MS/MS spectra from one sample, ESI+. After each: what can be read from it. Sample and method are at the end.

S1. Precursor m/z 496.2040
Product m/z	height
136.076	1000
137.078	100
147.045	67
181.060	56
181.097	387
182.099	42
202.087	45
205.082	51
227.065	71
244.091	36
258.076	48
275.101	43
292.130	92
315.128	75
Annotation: No annotation. RT 26 s.

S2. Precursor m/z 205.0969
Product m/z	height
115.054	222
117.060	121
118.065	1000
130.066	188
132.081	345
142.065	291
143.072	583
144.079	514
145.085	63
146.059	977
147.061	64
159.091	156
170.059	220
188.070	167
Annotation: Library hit: Tryptophan; C11H12N2O2; [M+H]+; NC(Cc1c[nH]c2ccccc12)C(=O)O. Belongs to Organoheterocyclic compounds / Indoles and derivatives. RT 60 s.
Fragment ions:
  115.054: C9H7+ (loss of C2H6N2O2)
  118.065: C8H8N+ (piece *c1c[nH]c2ccccc12)
  132.081: C9H10N+ (piece *Cc1c[nH]c2ccccc12)
  143.072: C10H9N+•
  144.079: C10H10N+ (loss of CH3NO2)
  146.059: C9H8NO+ (loss of C2H5NO)
  159.091: C10H11N2+ tryptophan immonium
  170.059: C11H8NO+ (loss of H2O + NH3)

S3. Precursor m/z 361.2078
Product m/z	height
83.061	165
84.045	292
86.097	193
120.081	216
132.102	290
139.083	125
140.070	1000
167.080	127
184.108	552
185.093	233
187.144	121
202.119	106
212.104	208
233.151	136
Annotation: C15H29N4O6+; most likely C15H28N4O6 as [M+H]+. No structure assigned. RT 61 s.
Chance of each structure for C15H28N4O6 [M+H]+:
  Gln-Thr-Ile, CCC(C)C(NC(=O)C(NC(=O)C(N)CCC(N)=O)C(C)O)C(=O)O (0.05)
  Gln-Thr-Leu, CC(C)CC(NC(=O)C(NC(=O)C(N)CCC(N)=O)C(C)O)C(=O)O (0.05)
  other (0.90)
Fragment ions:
  86.097: C5H12N+
  140.070: C7H10NO2+
  167.080: C8H11N2O2+ (loss of C7H18N2O4)
  185.093: C13H13O+ (loss of C2H16N4O5)
  187.144: C9H19N2O2+ (loss of C6H10N2O4)
  233.151: C13H19N3O+•

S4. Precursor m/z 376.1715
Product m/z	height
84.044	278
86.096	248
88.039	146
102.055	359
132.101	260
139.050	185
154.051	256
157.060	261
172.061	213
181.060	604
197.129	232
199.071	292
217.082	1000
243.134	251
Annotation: C15H26N3O8+; most likely C15H25N3O8 as [M+H]+. No structure assigned. Class: Polypeptides. RT 68 s.
Chance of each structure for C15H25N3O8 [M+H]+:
  Asp-Glu-Leu, CC(C)CC(NC(=O)C(CCC(=O)O)NC(=O)C(N)CC(=O)O)C(=O)O (0.10)
  Asp-Glu-Ile, CCC(C)C(NC(=O)C(CCC(=O)O)NC(=O)C(N)CC(=O)O)C(=O)O (0.07)
  Glu-Asp-Ile, CCC(C)C(NC(=O)C(CC(=O)O)NC(=O)C(N)CCC(=O)O)C(=O)O (0.04)
  other (0.79)
Fragment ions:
  84.044: C4H6NO+
  86.096: C5H12N+
  88.039: C3H6NO2+
  102.055: C4H8NO2+
  132.101: C6H14NO2+
  154.051: C10H6N2+•
  157.060: C6H9N2O3+
  172.061: C10H8N2O+•
  181.060: C11H7N3+•
  199.071: C8H11N2O4+ (loss of C7H15NO4)
  217.082: C8H13N2O5+ (loss of C7H13NO3)
  243.134: C14H17N3O+•

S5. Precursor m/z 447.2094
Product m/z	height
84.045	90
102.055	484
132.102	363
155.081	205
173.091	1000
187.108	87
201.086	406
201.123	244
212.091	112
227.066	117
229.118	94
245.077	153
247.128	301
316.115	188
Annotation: C18H31N4O9+; most likely C18H30N4O9 as [M+H]+. No structure assigned. Class: Polypeptides. RT 79 s.
Chance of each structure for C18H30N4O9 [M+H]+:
  CC(C)CC(NC(=O)C(CC(=O)O)NC(=O)C(CCC(=O)O)NC(=O)C(C)N)C(=O)O (in silico) (0.10)
  CCC(C)C(NC(=O)C(CC(=O)O)NC(=O)C(CCC(=O)O)NC(=O)C(C)N)C(=O)O (in silico) (0.03)
  other (0.87)
Fragment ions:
  102.055: C4H8NO2+
  132.102: C6H14NO2+
  155.081: C7H11N2O2+
  173.091: C7H13N2O3+
  201.086: C8H13N2O4+
  201.123: C9H17N2O3+
  212.091: C10H14NO4+
  227.066: C12H9N3O2+•
  247.128: C10H19N2O5+
  316.115: C17H18NO5+ (loss of CH13N3O4)

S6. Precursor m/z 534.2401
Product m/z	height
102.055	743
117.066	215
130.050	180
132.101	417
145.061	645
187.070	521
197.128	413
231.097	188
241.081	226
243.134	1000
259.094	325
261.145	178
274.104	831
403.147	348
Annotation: C21H36N5O11+; most likely C21H35N5O11 as [M+H]+. No structure assigned. Class: Polypeptides. RT 104 s.
Chance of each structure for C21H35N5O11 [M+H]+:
  CC(C)CC(NC(=O)C(CCC(=O)O)NC(=O)C(CCC(=O)O)NC(=O)CNC(=O)C(N)CO)C(=O)O (in silico) (0.08)
  CCC(C)C(NC(=O)C(CCC(=O)O)NC(=O)C(CCC(=O)O)NC(=O)CNC(=O)C(N)CO)C(=O)O (in silico) (0.05)
  other (0.87)
Fragment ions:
  102.055: C4H8NO2+
  117.066: C4H9N2O2+
  132.101: C6H14NO2+
  145.061: C5H9N2O3+
  187.070: C7H11N2O4+
  197.128: C10H17N2O2+
  231.097: C12H13N3O2+•
  241.081: C10H13N2O5+
  243.134: C14H17N3O+•
  403.147: C20H23N2O7+ (loss of CH13N3O4)

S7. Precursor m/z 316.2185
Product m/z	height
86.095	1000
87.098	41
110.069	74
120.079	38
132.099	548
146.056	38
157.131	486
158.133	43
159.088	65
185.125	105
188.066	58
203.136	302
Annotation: C15H30N3O4+; most likely C15H29N3O4 as [M+H]+. No structure assigned. RT 189 s.
Chance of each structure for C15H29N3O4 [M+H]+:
  Leu-Ala-Leu, CC(C)CC(N)C(=O)NC(C)C(=O)NC(CC(C)C)C(=O)O (0.13)
  other (0.87)
Fragment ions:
  86.095: C5H12N+
  157.131: C8H17N2O+ (loss of C7H13NO3)
  185.125: C9H17N2O2+ (loss of C6H13NO2)
  188.066: C6H10N3O4+ (loss of C9H20)
  203.136: C9H19N2O3+ (loss of C6H11NO)

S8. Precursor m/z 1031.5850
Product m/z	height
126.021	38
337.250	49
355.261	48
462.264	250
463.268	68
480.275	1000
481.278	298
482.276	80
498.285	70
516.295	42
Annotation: The ion is C52H91N2O14S2+. Class: Steroids and steroid derivatives. RT 238 s.
Chance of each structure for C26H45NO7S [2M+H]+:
  taurohyocholic acid, CC(CCC(=O)NCCS(=O)(=O)O)C1CCC2C3C(O)C(O)C4CC(O)CCC4(C)C3CCC12C (0.30)
  other (0.70)
Fragment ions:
  482.276: C22H44NO8S+

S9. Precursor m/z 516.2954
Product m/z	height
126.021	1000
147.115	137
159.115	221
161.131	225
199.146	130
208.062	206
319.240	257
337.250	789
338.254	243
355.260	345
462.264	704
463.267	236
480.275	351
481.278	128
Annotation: C26H45NO7S, seen as [M+H]+. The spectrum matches taurohyocholic acid, CC(CCC(=O)NCCS(=O)(=O)O)C1CCC2C3C(O)C(O)C4CC(O)CCC4(C)C3CCC12C (MSI level 2). Class: Lipids and lipid-like molecules > Steroids and steroid derivatives. RT 239 s.
Fragment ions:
  126.021: C2H8NO3S+
  147.115: C11H15+
  159.115: C12H15+
  161.131: C12H17+
  199.146: C15H19+
  208.062: C7H14NO4S+ (piece *C(C)CCC(=O)NCCS(=O)(=O)O)
  319.240: C24H31+ (loss of C2H15NO7S)
  337.250: C24H33O+ (loss of C2H13NO6S)
  355.260: C24H35O2+ (loss of C2H11NO5S)
  462.264: C26H40NO4S+ (loss of 3 H2O)
  480.275: C26H42NO5S+ (loss of 2 H2O)

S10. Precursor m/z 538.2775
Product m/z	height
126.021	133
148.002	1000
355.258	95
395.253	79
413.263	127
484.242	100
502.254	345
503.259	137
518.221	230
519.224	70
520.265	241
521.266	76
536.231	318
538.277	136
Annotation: C26H45NNaO7S+; most likely C26H45NO7S as [M+Na]+. No structure assigned. Class: Steroids and steroid derivatives. RT 241 s.
Chance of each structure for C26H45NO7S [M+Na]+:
  taurohyocholic acid, CC(CCC(=O)NCCS(=O)(=O)O)C1CCC2C3C(O)C(O)C4CC(O)CCC4(C)C3CCC12C (0.30)
  CC(CCC(=O)NCCS(=O)(=O)O)C1CCC2C3C(O)CC4CC(O)CCC4(C)C3C(O)CC12C (0.04)
  CC(CCC(=O)NCCS(=O)(=O)O)C1CCC2C3CC(O)C4CC(O)CCC4(C)C3CC(O)C12C (0.04)
  other (0.62)
Fragment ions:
  126.021: C2H8NO3S+
  520.265: C26H43NNaO6S+ (loss of H2O)
  538.277: C26H45NNaO7S+ (precursor)

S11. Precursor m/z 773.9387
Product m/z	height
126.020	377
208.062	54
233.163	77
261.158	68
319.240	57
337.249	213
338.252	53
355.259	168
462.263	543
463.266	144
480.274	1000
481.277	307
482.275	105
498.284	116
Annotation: No confident match or formula. RT 242 s.

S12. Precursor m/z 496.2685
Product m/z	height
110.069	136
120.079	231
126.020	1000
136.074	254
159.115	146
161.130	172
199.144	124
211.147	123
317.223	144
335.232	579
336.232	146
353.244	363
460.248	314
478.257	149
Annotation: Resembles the [M+H-H2O]+ spectrum of taurohyocholic acid (CC(CCC(=O)NCCS(=O)(=O)O)C1CCC2C3C(O)C(O)C4CC(O)CCC4(C)C3CCC12C, m/z 498.2884); the precursor differs by -H2. That gives C26H42NO6S+. The formula is firmer than the structure. RT 246 s.
Fragment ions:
  126.020: C2H8NO3S+
  159.115: C12H15+
  161.130: C12H17+
  211.147: C16H19+
  317.223: C24H29+ (loss of C2H13NO6S)
  335.232: C24H31O+ (loss of C2H11NO5S)
  353.244: C24H33O2+ (loss of C2H9NO4S)
  460.248: C26H38NO4S+ (loss of 2 H2O)
  478.257: C26H40NO5S+ (loss of H2O)

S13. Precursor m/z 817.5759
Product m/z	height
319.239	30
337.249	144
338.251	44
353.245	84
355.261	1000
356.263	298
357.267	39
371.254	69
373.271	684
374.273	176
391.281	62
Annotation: The ion is C48H81O10+. Class: Steroids and steroid derivatives. RT 292 s.
Chance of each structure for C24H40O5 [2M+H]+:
  cholic acid, CC(CCC(=O)O)C1CCC2C3C(O)CC4CC(O)CCC4(C)C3CC(O)C12C (0.30)
  other (0.70)
Fragment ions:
  337.249: C24H33O+
  353.245: C24H33O2+
  355.261: C24H35O2+
  371.254: C24H35O3+
  373.271: C24H37O3+
  391.281: C24H39O4+

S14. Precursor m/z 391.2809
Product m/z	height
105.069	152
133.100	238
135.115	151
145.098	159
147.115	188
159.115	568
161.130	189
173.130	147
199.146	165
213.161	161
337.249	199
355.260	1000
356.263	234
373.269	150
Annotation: The ion is C24H39O4+. Class: Steroids and steroid derivatives. RT 296 s.
Fragment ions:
  105.069: C8H9+
  133.100: C10H13+
  135.115: C10H15+
  147.115: C11H15+
  159.115: C12H15+
  173.130: C13H17+
  199.146: C15H19+ (loss of C9H20O4)
  213.161: C16H21+ (loss of C8H18O4)
  337.249: C24H33O+ (loss of 3 H2O)
  355.260: C24H35O2+ (loss of 2 H2O)
  373.269: C24H37O3+ (loss of H2O)

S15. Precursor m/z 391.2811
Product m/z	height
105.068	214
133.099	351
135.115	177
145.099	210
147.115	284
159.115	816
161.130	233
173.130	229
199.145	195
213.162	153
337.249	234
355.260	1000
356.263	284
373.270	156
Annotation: The ion is C24H39O4+. Class: Steroids and steroid derivatives. RT 297 s.
Fragment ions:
  105.068: C8H9+
  133.099: C10H13+
  135.115: C10H15+
  145.099: C11H13+
  147.115: C11H15+
  159.115: C12H15+
  173.130: C13H17+
  199.145: C15H19+ (loss of C9H20O4)
  213.162: C16H21+ (loss of C8H18O4)
  337.249: C24H33O+ (loss of 3 H2O)
  355.260: C24H35O2+ (loss of 2 H2O)
  373.270: C24H37O3+ (loss of H2O)

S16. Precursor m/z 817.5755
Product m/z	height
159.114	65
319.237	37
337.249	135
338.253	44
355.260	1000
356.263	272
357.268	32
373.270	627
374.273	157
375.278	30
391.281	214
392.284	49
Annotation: The ion is C48H81O10+. Class: Steroids and steroid derivatives. RT 298 s.
Chance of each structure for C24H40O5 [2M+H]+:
  cholic acid, CC(CCC(=O)O)C1CCC2C3C(O)CC4CC(O)CCC4(C)C3CC(O)C12C (0.30)
  other (0.70)
Fragment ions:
  337.249: C24H33O+
  355.260: C24H35O2+
  373.270: C24H37O3+
  391.281: C24H39O4+

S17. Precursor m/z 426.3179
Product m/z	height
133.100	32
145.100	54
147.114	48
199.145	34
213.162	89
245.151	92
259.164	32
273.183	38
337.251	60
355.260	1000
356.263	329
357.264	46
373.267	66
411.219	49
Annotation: cholic acid, CC(CCC(=O)O)C1CCC2C3C(O)CC4CC(O)CCC4(C)C3CC(O)C12C or a close isomer (C24H40O5, [M+NH4]+). Class: Steroids and steroid derivatives. RT 315 s.
Chance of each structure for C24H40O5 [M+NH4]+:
  cholic acid, CC(CCC(=O)O)C1CCC2C3C(O)CC4CC(O)CCC4(C)C3CC(O)C12C (0.45)
  Muricholic acid, CC(CCC(=O)O)C1CCC2C3C(O)C(O)C4CC(O)CCC4(C)C3CCC12C (0.10)
  CC(CCC(=O)O)C1C(O)CC2C3C(O)CC4CCCCC4(C)C3CC(O)C21C (0.07)
  CC(CCC(=O)O)C1CC(O)C2C3CCC4CC(O)CCC4(C)C3C(O)CC12C (0.05)
  1,3,12-Trihydroxycholan-24-oic acid, CC(CCC(=O)O)C1CCC2C3CCC4CC(O)CC(O)C4(C)C3CC(O)C12C (0.04)
  other (0.29)
Fragment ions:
  145.100: C11H13+
  213.162: C16H21+
  337.251: C24H33O+ (loss of H11NO4)
  355.260: C24H35O2+ (loss of H9NO3)

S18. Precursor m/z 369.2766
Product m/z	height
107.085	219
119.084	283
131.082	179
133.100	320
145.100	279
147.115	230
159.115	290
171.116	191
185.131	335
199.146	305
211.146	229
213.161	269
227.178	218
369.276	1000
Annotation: The ion is C25H37O2+. Class: Steroids and steroid derivatives. RT 357 s.
Fragment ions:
  107.085: C8H11+
  119.084: C9H11+
  133.100: C10H13+
  145.100: C11H13+
  147.115: C11H15+
  159.115: C12H15+
  171.116: C13H15+ (loss of C12H22O2)
  185.131: C14H17+ (loss of C11H20O2)
  199.146: C15H19+ (loss of C10H18O2)
  211.146: C16H19+ (loss of C9H18O2)
  213.161: C16H21+ (loss of C9H16O2)
  227.178: C17H23+ (loss of C8H14O2)
  369.276: C25H37O2+ (precursor)

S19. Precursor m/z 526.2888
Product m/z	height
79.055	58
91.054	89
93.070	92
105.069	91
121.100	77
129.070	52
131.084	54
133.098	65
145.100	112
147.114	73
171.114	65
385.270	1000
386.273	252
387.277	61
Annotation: Level 3: LPE 22:6 | C27H44NO7P | [M+H]+. RT 373 s.
Fragment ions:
  79.055: C6H7+
  91.054: C7H7+
  93.070: C7H9+
  105.069: C8H9+
  121.100: C9H13+
  131.084: C10H11+
  145.100: C11H13+
  171.114: C13H15+
  385.270: C25H37O3+ (loss of C2H8NO4P)

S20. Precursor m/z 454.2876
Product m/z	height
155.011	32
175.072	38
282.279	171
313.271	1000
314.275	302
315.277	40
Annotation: Lipid: LPE 16:0 (C21H44NO7P, [M+H]+). RT 387 s.
Fragment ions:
  282.279: C18H36NO+ (loss of C3H9O6P)
  313.271: C19H37O3+ (loss of C2H8NO4P)

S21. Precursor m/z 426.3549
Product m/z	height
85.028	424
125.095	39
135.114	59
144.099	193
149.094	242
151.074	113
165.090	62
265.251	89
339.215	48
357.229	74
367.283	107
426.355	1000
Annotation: The ion is C25H48NO4+. Class: Fatty Acyls. RT 432 s.
Fragment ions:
  85.028: C4H5O2+
  125.095: C8H13O+
  149.094: C10H13O+
  151.074: C9H11O2+
  165.090: C10H13O2+
  265.251: C18H33O+ (loss of C7H15NO3)
  367.283: C22H39O4+ (loss of C3H9N)
  426.355: C25H48NO4+ (precursor)

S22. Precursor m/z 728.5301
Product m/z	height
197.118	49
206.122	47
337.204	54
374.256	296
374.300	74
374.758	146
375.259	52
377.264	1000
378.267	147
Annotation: No annotation. RT 460 s.

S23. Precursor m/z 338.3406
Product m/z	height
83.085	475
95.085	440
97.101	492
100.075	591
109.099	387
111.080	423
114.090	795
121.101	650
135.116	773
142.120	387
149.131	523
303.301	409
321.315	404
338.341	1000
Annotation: The ion is C22H44NO+. Class: Fatty Acyls. RT 552 s.
Fragment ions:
  83.085: C6H11+
  95.085: C7H11+
  97.101: C7H13+
  100.075: C5H10NO+
  109.099: C8H13+
  111.080: C7H11O+
  114.090: C6H12NO+
  121.101: C9H13+
  135.116: C10H15+
  142.120: C8H16NO+ (loss of C14H28)
  149.131: C11H17+ (loss of C11H27NO)
  303.301: C22H39+ (loss of H2O + NH3)
  338.341: C22H44NO+ (precursor)

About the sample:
Source: Mus musculus
Mass spectrometer: impact
Sample: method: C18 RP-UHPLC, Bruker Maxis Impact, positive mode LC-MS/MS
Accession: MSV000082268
